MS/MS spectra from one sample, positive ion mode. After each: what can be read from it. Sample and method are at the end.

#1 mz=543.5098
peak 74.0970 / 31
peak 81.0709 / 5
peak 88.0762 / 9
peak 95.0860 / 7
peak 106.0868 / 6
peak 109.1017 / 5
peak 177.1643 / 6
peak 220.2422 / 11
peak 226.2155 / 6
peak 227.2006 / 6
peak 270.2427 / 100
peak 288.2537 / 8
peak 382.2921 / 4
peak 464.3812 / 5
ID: Ion formula probably C32H67N2O4+. Confidence 0.75. tR 14.3 min.
Fragment ions: 74.0970 = C4H12N+; 81.0709 = C6H9+; 88.0762 = C4H10NO+; 95.0860 = C7H11+; 106.0868 = C4H12NO2+; 109.1017 = C8H13+; 177.1643 = C13H21+; 227.2006 = C14H27O2+; 270.2427 = C16H32NO2+; 288.2537 = C16H34NO3+

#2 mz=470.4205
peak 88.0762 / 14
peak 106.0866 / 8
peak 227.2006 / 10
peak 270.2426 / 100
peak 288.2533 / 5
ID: The ion is C28H56NO4+. Class: Fatty Acyls. Confidence 1.00. tR 14.2 min.
Fragment ions: 88.0762 = C4H10NO+; 106.0866 = C4H12NO2+; 227.2006 = C14H27O2+; 270.2426 = C16H32NO2+; 288.2533 = C16H34NO3+

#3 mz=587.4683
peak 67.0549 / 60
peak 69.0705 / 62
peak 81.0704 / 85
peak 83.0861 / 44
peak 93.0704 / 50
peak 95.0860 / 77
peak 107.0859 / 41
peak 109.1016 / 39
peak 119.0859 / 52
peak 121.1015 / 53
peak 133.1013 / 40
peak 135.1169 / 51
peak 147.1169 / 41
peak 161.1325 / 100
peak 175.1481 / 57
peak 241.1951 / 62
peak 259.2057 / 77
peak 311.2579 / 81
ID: Ion formula probably C37H63O5+. tR 14.2 min.
Fragment ions: 67.0549 = C5H7+; 69.0705 = C5H9+; 81.0704 = C6H9+; 83.0861 = C6H11+; 93.0704 = C7H9+; 95.0860 = C7H11+; 107.0859 = C8H11+; 109.1016 = C8H13+; 119.0859 = C9H11+; 121.1015 = C9H13+; 133.1013 = C10H13+; 135.1169 = C10H15+; 147.1169 = C11H15+; 161.1325 = C12H17+; 175.1481 = C13H19+; 241.1951 = C18H25+; 259.2057 = C18H27O+; 311.2579 = C19H35O3+

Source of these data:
Sample origin: Nodularia sphaerocarpa PCC 7804
Acquired on: Q Exactive HF
Sample metadata: extract: methanol-water (4:1); material: cell pellet; method: C18 reverse phase, positive ESI, Q Exactive HF
Project: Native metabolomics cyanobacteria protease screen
